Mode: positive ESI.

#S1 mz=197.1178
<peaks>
	{95.0491, 853} "C6H7O+"
	{95.0852, 540} "C7H11+"
	{105.0709, 588}
	{107.0864, 572} "C8H11+ (C3H6O3 lost)"
	{109.0645, 712} "C7H9O+ (C4H8O2 lost)"
	{109.1008, 1076} "C8H13+ (C3H4O3 lost)"
	{110.1023, 282}
	{111.0430, 300}
	{117.0690, 215}
	{121.0645, 282}
	{123.0820, 374}
	{123.1169, 1091} "C9H15+ (C2H2O3 lost)"
	{124.1206, 307}
	{133.1012, 612}
	{135.0810, 396}
	{137.0604, 366}
	{137.0957, 1575} "C9H13O+ (C2H4O2 lost)"
	{149.0589, 376}
	{151.1122, 1584} "C10H15O+ (CH2O2 lost)"
	{161.0946, 313}
	{167.1087, 329}
	{177.0916, 310}
	{179.1071, 10000} "C11H15O2+ (H2O lost)"
	{180.1105, 862}
	{195.1029, 345}
	{197.1177, 2104} "precursor"
</peaks>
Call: The ion is C11H17O3+. Retention time: 169 s.

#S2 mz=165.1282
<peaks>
	{91.0550, 233} "C7H7+ (C4H10O lost)"
	{95.0494, 2776} "C6H7O+ (C5H10 lost)"
	{95.0855, 93}
	{96.0520, 242}
	{97.0646, 57}
	{105.0690, 225} "C8H9+ (C3H8O lost)"
	{107.0499, 71}
	{107.0849, 484} "C8H11+ (C3H6O lost)"
	{109.0649, 952} "C7H9O+ (C4H8 lost)"
	{110.0711, 80}
	{117.0693, 91}
	{119.0849, 289} "C9H11+ (C2H6O lost)"
	{120.0870, 60}
	{121.0668, 65}
	{121.0994, 119}
	{123.0809, 122}
	{124.0866, 89}
	{133.0654, 64}
	{137.0976, 90}
	{137.1329, 183} "C10H17+ (CO lost)"
	{138.1389, 101}
	{147.0818, 71}
	{147.1171, 1047} "C11H15+ (H2O lost)"
	{148.1184, 168}
	{150.0681, 63}
	{150.0996, 83}
	{163.1120, 111}
	{165.1277, 10000} "precursor"
</peaks>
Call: The ion is C11H17O+. Retention time: 184 s.

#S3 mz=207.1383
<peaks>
	{95.0865, 996} "C7H11+"
	{103.0526, 888}
	{105.0702, 2695} "C8H9+"
	{107.0853, 3560} "C8H11+"
	{109.0661, 1197}
	{109.1018, 1560} "C8H13+ (C5H6O2 lost)"
	{111.0827, 1050}
	{121.0648, 1467} "C8H9O+ (C5H10O lost)"
	{121.1010, 1514}
	{123.0812, 1969}
	{130.0755, 888}
	{131.0863, 1544} "C10H11+ (C3H8O2 lost)"
	{133.1024, 2031}
	{135.0808, 10000}
	{135.1163, 1644} "C10H15+ (C3H4O2 lost)"
	{137.0607, 2642} "C8H9O2+ (C5H10 lost)"
	{139.0777, 903}
	{139.1126, 1714} "C9H15O+ (C4H4O lost)"
	{145.1009, 1676}
	{146.0715, 958}
	{147.1176, 1042} "C11H15+ (C2H4O2 lost)"
	{149.0942, 6504}
	{149.1336, 1760}
	{151.1120, 3713} "C10H15O+ (C3H4O lost)"
	{161.0929, 1699}
	{163.1115, 1282}
	{163.1483, 3845} "C12H19+ (CO2 lost)"
	{164.1524, 1189}
	{165.1287, 5552}
	{173.0991, 927}
	{173.1331, 2386}
	{189.1273, 2308} "C13H17O+ (H2O lost)"
	{191.1438, 9961}
	{192.1491, 2092}
	{205.1189, 1282}
	{207.1389, 4773} "precursor"
</peaks>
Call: The ion is C13H19O2+. Retention time: 184 s.
Candidates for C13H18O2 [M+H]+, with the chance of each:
  CC1=CCC2(O1)C(C)=CC(=O)CC2(C)C (0.16)
  3,5,5-trimethyl-4-[(E)-3-oxobut-1-enyl]cyclohex-2-en-1-one, CC(=O)C=CC1C(C)=CC(=O)CC1(C)C (0.04)
  4-Oxo-b-ionone, CC(=O)C=CC1=C(C)C(=O)CCC1(C)C (0.04)
  something else (0.76)

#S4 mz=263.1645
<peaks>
	{95.0484, 1162} "C6H7O+"
	{105.0703, 1211} "C8H9+"
	{107.0508, 560}
	{107.0844, 756} "C8H11+"
	{109.0632, 609}
	{109.1009, 609} "C8H13+"
	{119.0858, 903} "C9H11+"
	{121.1007, 620}
	{123.0813, 771}
	{137.0950, 504} "C9H13O+"
	{139.1110, 545} "C9H15O+"
	{143.0840, 782}
	{145.1005, 1023}
	{147.1180, 624}
	{149.0601, 1399} "C9H9O2+"
	{149.0957, 542} "C10H13O+"
	{151.0755, 587} "C9H11O2+"
	{159.1156, 1057}
	{161.0966, 598} "C11H13O+"
	{163.0732, 587}
	{165.1275, 10000} "C11H17O+ (C5H6O2 lost)"
	{166.1311, 1046}
	{175.1117, 823} "C12H15O+ (C4H8O2 lost)"
	{177.1235, 572}
	{187.1082, 594}
	{189.0911, 639} "C12H13O2+ (C4H10O lost)"
	{193.0846, 1373} "C11H13O3+ (C5H10 lost)"
	{203.1415, 823} "C14H19O+ (C2H4O2 lost)"
	{205.1227, 729} "C13H17O2+ (C3H6O lost)"
	{215.1472, 587}
	{219.1387, 1316} "C14H19O2+ (C2H4O lost)"
	{227.1423, 534} "C16H19O+ (2 H2O lost)"
	{245.1522, 1030} "C16H21O2+ (H2O lost)"
	{247.1318, 1155} "C15H19O3+ (CH4 lost)"
	{261.1493, 1057}
	{263.1626, 7158} "precursor"
</peaks>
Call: The ion is C16H23O3+. Retention time: 186 s.

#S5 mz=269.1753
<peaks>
	{105.0693, 524} "C8H9+"
	{109.1021, 565} "C8H13+"
	{119.0852, 496} "C9H11+"
	{121.0657, 1410} "C8H9O+"
	{121.1016, 569}
	{122.0737, 471}
	{122.1035, 455}
	{123.0800, 1527}
	{135.0800, 2705}
	{136.0858, 524}
	{139.1133, 597}
	{148.0868, 743}
	{151.0801, 589}
	{161.1303, 569}
	{163.0737, 577}
	{163.1128, 585}
	{167.0872, 504}
	{173.0947, 500}
	{173.1319, 800} "C13H17+ (C2H8O4 lost)"
	{174.1348, 532}
	{175.1135, 682}
	{176.1191, 1592} "C12H16O+•"
	{185.1388, 508}
	{191.1431, 10000}
	{192.1470, 1133}
	{193.1186, 695}
	{195.1004, 573} "C11H15O3+ (C4H10O lost)"
	{205.1192, 475}
	{233.1539, 1560} "C15H21O2+ (2 H2O lost)"
	{234.1579, 483}
	{249.1508, 471}
	{251.1291, 565}
	{251.1634, 1869} "C15H23O3+ (H2O lost)"
	{252.1677, 626}
	{267.1594, 1105}
	{269.1740, 7344} "precursor"
</peaks>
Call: Ion C15H25O4+, likely [M+H]+ of C15H24O4; structure open. Retention time: 186 s.

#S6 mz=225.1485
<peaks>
	{95.0481, 885} "C6H7O+"
	{105.0695, 2700} "C8H9+"
	{107.0854, 4404} "C8H11+"
	{109.0635, 2170}
	{109.1006, 4272} "C8H13+"
	{119.0856, 801} "C9H11+"
	{121.1008, 1370}
	{123.1174, 1022} "C9H15+"
	{133.0991, 1000}
	{135.0808, 771}
	{135.1164, 788} "C10H15+ (C3H6O3 lost)"
	{137.0607, 1057} "C8H9O2+ (C5H12O lost)"
	{137.0969, 1735} "C9H13O+ (C4H8O2 lost)"
	{139.0758, 1462} "C8H11O2+ (C5H10O lost)"
	{139.1129, 678}
	{145.1033, 898}
	{147.0819, 674}
	{147.1165, 7832} "C11H15+ (C2H6O3 lost)"
	{148.1198, 815}
	{149.0958, 3896} "C10H13O+ (C3H8O2 lost)"
	{150.0990, 973}
	{151.0757, 2233} "C9H11O2+ (C4H10O lost)"
	{151.1100, 766}
	{163.1136, 956}
	{165.1281, 10000} "C11H17O+ (C2H4O2 lost)"
	{166.1309, 2268}
	{171.1153, 1263}
	{179.1063, 2920} "C11H15O2+ (C2H6O lost)"
	{179.1390, 766}
	{180.1099, 823}
	{189.1268, 2581} "C13H17O+ (2 H2O lost)"
	{191.1406, 1506}
	{207.1392, 5908} "C13H19O2+ (H2O lost)"
	{208.1411, 2378}
	{223.1325, 929}
	{225.1502, 2162} "precursor"
</peaks>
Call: The ion is C13H21O3+. Retention time: 186 s.

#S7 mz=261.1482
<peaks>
	{95.0872, 716}
	{105.0693, 861} "C8H9+"
	{109.1015, 7900} "C8H13+"
	{119.0831, 737}
	{121.0629, 955}
	{123.1162, 1027} "C9H15+"
	{127.1109, 2449} "C8H15O+"
	{131.0860, 654} "C10H11+"
	{133.1026, 1183}
	{135.1165, 1141} "C10H15+"
	{137.0961, 970} "C9H13O+"
	{143.0844, 928} "C11H11+"
	{145.1009, 638}
	{149.0951, 804} "C10H13O+"
	{155.1060, 3740} "C9H15O2+"
	{161.0973, 1483}
	{163.0741, 783}
	{163.1109, 959}
	{165.1270, 1193} "C11H17O+ (C5H4O2 lost)"
	{179.1068, 8491} "C11H15O2+ (C5H6O lost)"
	{180.1099, 2334}
	{181.1229, 2350} "C11H17O2+ (C5H4O lost)"
	{182.1258, 1038}
	{183.1370, 1146}
	{189.0913, 1063} "C12H13O2+ (C4H8O lost)"
	{197.1176, 10000} "C11H17O3+ (C5H4 lost)"
	{198.1202, 2184}
	{203.1046, 1307}
	{215.1415, 1001} "C15H19O+ (CH2O2 lost)"
	{217.1606, 747}
	{225.1481, 3215}
	{226.1501, 706}
	{243.1608, 825}
	{245.1517, 1483}
	{259.1265, 861}
	{261.1456, 2163} "precursor"
</peaks>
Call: Formula only (level 4): ion C16H21O3+; adduct uncertain. Retention time: 192 s.

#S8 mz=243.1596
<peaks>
	{95.0496, 475} "C6H7O+"
	{95.0892, 514}
	{107.0855, 558} "C8H11+"
	{109.0611, 470}
	{109.1011, 10000} "C8H13+"
	{110.1037, 1272}
	{115.0528, 479}
	{119.0866, 1036}
	{121.1029, 510}
	{123.1178, 1689} "C9H15+"
	{124.1223, 632}
	{127.1114, 5454} "C8H15O+"
	{128.1178, 814}
	{133.1008, 1076}
	{137.0945, 1467}
	{139.0783, 793}
	{143.0868, 688}
	{151.1110, 1259} "C10H15O+ (C3H8O3 lost)"
	{155.1065, 3079} "C9H15O2+ (C4H8O2 lost)"
	{156.1135, 562}
	{161.0962, 2622} "C11H13O+ (C2H10O3 lost)"
	{167.1080, 871}
	{173.1176, 893} "C9H17O3+ (C4H6O lost)"
	{174.1178, 553}
	{179.1066, 4851} "C11H15O2+ (C2H8O2 lost)"
	{180.1112, 706}
	{181.1212, 688} "C11H17O2+ (C2H6O2 lost)"
	{182.1274, 728}
	{183.1365, 1951}
	{184.1392, 671}
	{190.1350, 527}
	{197.1174, 3140} "C11H17O3+ (C2H6O lost)"
	{198.1231, 779}
	{203.1045, 2413}
	{207.1363, 544}
	{225.1486, 740} "C13H21O3+ (H2O lost)"
</peaks>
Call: Ion C13H23O4+, likely [M+H]+ of C13H22O4; structure open. Retention time: 193 s.
Candidates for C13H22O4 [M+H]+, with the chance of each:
  CCOC(=O)CC12OC(CCC1C)C(C)(C)O2 (0.05)
  ethyl 3-methyl-2-(6-oxoheptyl)oxirane-2-carboxylate, CCOC(=O)C1(CCCCCC(C)=O)OC1C (0.03)
  something else (0.92)

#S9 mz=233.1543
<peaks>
	{91.0546, 188} "C7H7+"
	{105.0691, 384} "C8H9+"
	{109.0652, 226} "C7H9O+"
	{115.0541, 193} "C9H7+"
	{119.0854, 241} "C9H11+"
	{121.0650, 643} "C8H9O+"
	{121.1016, 239}
	{129.0692, 192} "C10H9+"
	{131.0854, 423} "C10H11+"
	{133.1016, 337}
	{135.0804, 786}
	{135.1168, 236} "C10H15+ (C5H6O2 lost)"
	{137.0587, 248} "C8H9O2+ (C7H12 lost)"
	{145.0649, 250} "C10H9O+ (C5H12O lost)"
	{145.1012, 449}
	{147.0807, 200} "C10H11O+ (C5H10O lost)"
	{149.0587, 278} "C9H9O2+ (C6H12 lost)"
	{151.1123, 344} "C10H15O+ (C5H6O lost)"
	{157.1005, 237} "C12H13+ (C3H8O2 lost)"
	{159.0814, 258} "C11H11O+ (C4H10O lost)"
	{159.1152, 168}
	{163.0757, 1400} "C10H11O2+ (C5H10 lost)"
	{164.0811, 454}
	{165.0537, 176}
	{173.0970, 234} "C12H13O+ (C3H8O lost)"
	{173.1321, 213} "C13H17+ (C2H4O2 lost)"
	{175.1113, 280} "C12H15O+ (C3H6O lost)"
	{177.0914, 661} "C11H13O2+ (C4H8 lost)"
	{187.1487, 378} "C14H19+ (CH2O2 lost)"
	{189.1269, 173} "C13H17O+ (C2H4O lost)"
	{190.1009, 225}
	{191.1437, 309}
	{197.1328, 316} "C15H17+ (2 H2O lost)"
	{215.1434, 1537} "C15H19O+ (H2O lost)"
	{216.1460, 341}
	{233.1546, 10000} "precursor"
</peaks>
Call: The ion is C15H21O2+. Retention time: 196 s.

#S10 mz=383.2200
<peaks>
	{203.1056, 10000} "C13H15O2+"
	{204.1079, 1066}
	{221.1150, 1127} "C11H18NaO3+"
</peaks>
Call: The ion is C22H32NaO4+. Retention time: 196 s.

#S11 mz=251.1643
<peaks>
	{95.0500, 495} "C6H7O+"
	{105.0697, 493} "C8H9+"
	{107.0847, 963} "C8H11+"
	{109.1007, 3564} "C8H13+"
	{110.1055, 489}
	{121.0643, 996} "C8H9O+"
	{123.0798, 751}
	{123.1174, 576} "C9H15+"
	{127.1125, 578} "C8H15O+"
	{131.0846, 478} "C10H11+"
	{133.1013, 478}
	{135.0806, 1886}
	{143.0871, 468}
	{145.1006, 1343}
	{147.0791, 482}
	{147.1171, 549} "C11H15+"
	{149.0963, 472} "C10H13O+"
	{151.1119, 665} "C10H15O+"
	{157.0996, 464}
	{158.0705, 457}
	{163.0758, 1322} "C10H11O2+ (C5H12O lost)"
	{163.1120, 568}
	{173.1331, 884} "C13H17+ (C2H6O3 lost)"
	{177.0905, 518} "C11H13O2+ (C4H10O lost)"
	{181.0856, 813} "C10H13O3+ (C5H10 lost)"
	{187.1485, 634} "C14H19+ (CH2O2 + H2O lost)"
	{189.1251, 782}
	{191.1431, 1345}
	{192.1462, 468}
	{205.1611, 497}
	{215.1422, 1175} "C15H19O+ (2 H2O lost)"
	{233.1189, 553}
	{233.1549, 10000} "C15H21O2+ (H2O lost)"
	{234.1573, 1528}
	{249.1497, 721}
	{251.1641, 4834} "precursor"
</peaks>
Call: Ion C15H23O3+, likely [M+H]+ of C15H22O3; structure open. Retention time: 197 s.

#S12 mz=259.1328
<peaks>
	{107.0856, 600} "C8H11+"
	{109.1011, 233}
	{121.1007, 447}
	{135.1167, 1042} "C10H15+"
	{136.1209, 220}
	{139.0764, 230}
	{145.1010, 472}
	{163.1129, 1251}
	{164.1150, 205}
	{179.1068, 258}
	{181.1233, 10000}
	{182.1259, 1302}
</peaks>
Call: Precursor ion composition C16H19O3+; no structure assigned. Retention time: 206 s.

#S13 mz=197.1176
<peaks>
	{91.0538, 640} "C7H7+"
	{93.0704, 599} "C7H9+"
	{97.0654, 436} "C6H9O+"
	{103.0546, 839} "C8H7+ (C3H10O3 lost)"
	{105.0698, 3684} "C8H9+ (C3H8O3 lost)"
	{106.0735, 481}
	{107.0859, 3416} "C8H11+ (C3H6O3 lost)"
	{108.0909, 626}
	{109.0654, 545} "C7H9O+ (C4H8O2 lost)"
	{109.1002, 971} "C8H13+ (C3H4O3 lost)"
	{111.0821, 453}
	{117.0705, 399}
	{119.0864, 958} "C9H11+ (C2H6O3 lost)"
	{120.0589, 389}
	{121.0646, 535} "C8H9O+ (C3H8O2 lost)"
	{121.1016, 10000}
	{122.1077, 2200}
	{123.0802, 826}
	{123.1165, 2072} "C9H15+ (C2H2O3 lost)"
	{133.1009, 3577}
	{134.1047, 501}
	{134.9820, 386}
	{135.1180, 579}
	{139.0725, 430}
	{146.0734, 515}
	{151.1113, 5264} "C10H15O+ (CH2O2 lost)"
	{152.1152, 457}
	{161.0951, 1591} "C11H13O+ (2 H2O lost)"
	{162.1026, 690}
	{163.1095, 646}
	{169.1209, 491}
	{179.1066, 2683} "C11H15O2+ (H2O lost)"
	{180.1138, 423}
	{181.1228, 5615}
	{182.1296, 799}
	{197.1173, 876} "precursor"
</peaks>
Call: Ion C11H17O3+, likely [M+H]+ of C11H16O3; structure open. Retention time: 207 s.

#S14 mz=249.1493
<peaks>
	{105.0690, 225} "C8H9+"
	{107.0483, 134} "C7H7O+"
	{107.0862, 132} "C8H11+"
	{109.1008, 134} "C8H13+"
	{113.0233, 214} "C5H5O3+"
	{121.1029, 481}
	{123.1186, 154}
	{133.0635, 229}
	{135.0827, 138}
	{137.0602, 370} "C8H9O2+"
	{143.0855, 200} "C11H11+"
	{145.1026, 220}
	{147.0805, 157} "C10H11O+"
	{147.1167, 455} "C11H15+"
	{149.0940, 135}
	{151.0748, 501} "C9H11O2+ (C6H10O lost)"
	{153.0572, 143}
	{161.0595, 482} "C10H9O2+ (C5H12O lost)"
	{161.1318, 330} "C12H17+ (C3H4O3 lost)"
	{162.0623, 134}
	{163.0729, 134}
	{163.1109, 131}
	{179.0694, 1104} "C10H11O3+ (C5H10 lost)"
	{180.0766, 198}
	{189.1263, 470} "C13H17O+ (C2H4O2 lost)"
	{191.1027, 149}
	{203.1418, 151} "C14H19O+ (CH2O2 lost)"
	{207.1375, 1136} "C13H19O2+ (C2H2O lost)"
	{208.1401, 253}
	{231.1374, 229} "C15H19O2+ (H2O lost)"
	{232.1393, 150}
	{233.1183, 193} "C14H17O3+ (CH4 lost)"
	{233.1539, 576}
	{247.1310, 264}
	{247.1703, 146}
	{249.1492, 10000} "precursor"
</peaks>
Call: The ion is C15H21O3+. Retention time: 208 s.

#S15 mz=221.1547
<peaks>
	{103.0540, 115} "C8H7+"
	{105.0685, 386}
	{109.0647, 276} "C7H9O+"
	{109.1014, 150} "C8H13+"
	{119.0867, 240}
	{121.1007, 611}
	{123.0794, 421}
	{124.0836, 124}
	{128.0624, 144}
	{131.0854, 123} "C10H11+ (C4H10O2 lost)"
	{133.1020, 513}
	{134.1044, 182}
	{135.1185, 184}
	{137.0943, 218}
	{137.1316, 258} "C10H17+ (C4H4O2 lost)"
	{142.0774, 242} "C11H10+•"
	{143.0863, 196} "C11H11+ (C3H10O2 lost)"
	{145.1007, 452}
	{147.0795, 144} "C10H11O+ (C4H10O lost)"
	{149.0242, 260}
	{151.0759, 790} "C9H11O2+ (C5H10 lost)"
	{152.0800, 119}
	{153.1250, 106}
	{155.0857, 195} "C12H11+ (C2H10O2 lost)"
	{157.1010, 174} "C12H13+ (C2H8O2 lost)"
	{159.1160, 149} "C12H15+ (C2H6O2 lost)"
	{161.1327, 1289} "C12H17+ (C2H4O2 lost)"
	{162.1362, 219}
	{163.1119, 418}
	{164.1176, 156}
	{165.0899, 479} "C10H13O2+ (C4H8 lost)"
	{170.1069, 174}
	{179.1424, 293} "C12H19O+ (C2H2O lost)"
	{185.1319, 378} "C14H17+ (2 H2O lost)"
	{203.1417, 406} "C14H19O+ (H2O lost)"
	{221.1546, 10000} "precursor"
</peaks>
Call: The ion is C14H21O2+. Retention time: 211 s.

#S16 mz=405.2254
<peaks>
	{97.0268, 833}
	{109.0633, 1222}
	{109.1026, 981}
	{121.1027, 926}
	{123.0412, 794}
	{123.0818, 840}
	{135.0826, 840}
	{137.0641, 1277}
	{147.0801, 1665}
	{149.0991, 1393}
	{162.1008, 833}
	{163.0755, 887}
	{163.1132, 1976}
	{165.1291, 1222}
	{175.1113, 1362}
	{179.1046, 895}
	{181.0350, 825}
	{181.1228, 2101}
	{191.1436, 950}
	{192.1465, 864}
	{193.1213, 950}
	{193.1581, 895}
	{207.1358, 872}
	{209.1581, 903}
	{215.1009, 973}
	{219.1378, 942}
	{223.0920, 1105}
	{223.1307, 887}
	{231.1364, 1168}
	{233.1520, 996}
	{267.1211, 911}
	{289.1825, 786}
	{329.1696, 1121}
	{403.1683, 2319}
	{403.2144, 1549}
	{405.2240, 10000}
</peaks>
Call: Unknown. Retention time: 211 s.

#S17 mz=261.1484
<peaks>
	{95.0490, 261}
	{95.0872, 305}
	{105.0705, 331}
	{107.0860, 466} "C8H11+"
	{108.0900, 256}
	{109.0997, 511}
	{115.0554, 254}
	{121.1010, 453}
	{122.1031, 334}
	{125.0233, 334}
	{135.1162, 1010} "C10H15+"
	{136.1197, 250}
	{139.0784, 418}
	{140.0764, 232}
	{143.0843, 422}
	{145.1015, 422}
	{147.1142, 338}
	{151.1102, 252}
	{157.1010, 440} "C12H13+"
	{159.0825, 331}
	{163.0753, 340}
	{163.1122, 637}
	{164.1131, 422}
	{175.0725, 270}
	{181.1227, 10000} "C11H17O2+ (C5H4O lost)"
	{182.1265, 1816}
	{187.1127, 259}
	{197.1198, 272}
	{201.1262, 292}
	{215.1443, 325}
	{221.1189, 239}
	{233.1556, 422}
	{243.1393, 347}
	{245.1197, 296}
	{245.1524, 515}
	{261.1472, 1266} "precursor"
</peaks>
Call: The ion is best explained as C16H21O3+. Retention time: 213 s.

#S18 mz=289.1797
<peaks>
	{109.0641, 1696} "C7H9O+"
	{109.1010, 10000} "C8H13+"
	{110.1030, 831}
	{119.0843, 1578}
	{123.1143, 626}
	{127.1100, 2532}
	{133.1007, 738}
	{135.1149, 909}
	{137.0593, 772} "C8H9O2+"
	{137.0953, 2952} "C9H13O+"
	{137.1185, 650}
	{145.1030, 797}
	{147.1176, 1148} "C11H15+"
	{155.0841, 606}
	{157.1015, 1359} "C12H13+"
	{161.0920, 620}
	{165.0888, 1417}
	{171.1160, 977} "C13H15+"
	{173.1317, 2179} "C13H17+"
	{189.1261, 1735} "C13H17O+"
	{197.1356, 958}
	{199.1090, 831}
	{207.1361, 1021}
	{211.1474, 938} "C16H19+ (C2H6O3 lost)"
	{213.1642, 1412} "C16H21+ (C2H4O3 lost)"
	{215.1448, 2028}
	{229.1571, 694} "C16H21O+ (C2H4O2 lost)"
	{231.1377, 797} "C15H19O2+ (C3H6O lost)"
	{231.1746, 1163} "C16H23O+ (C2H2O2 lost)"
	{253.1603, 728} "C18H21O+ (2 H2O lost)"
	{255.1761, 1593}
	{271.1693, 767} "C18H23O2+ (H2O lost)"
	{273.1843, 1055}
	{287.1248, 2208}
	{287.1631, 723}
	{289.1800, 3259} "precursor"
</peaks>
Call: The ion is C18H25O3+. Retention time: 214 s.

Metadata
Sample origin: Cyanobacteria
Instrument: maXis
Project: Cyanobacteria Plate 32 33 34
Keywords: cyanobacterial extracts
MassIVE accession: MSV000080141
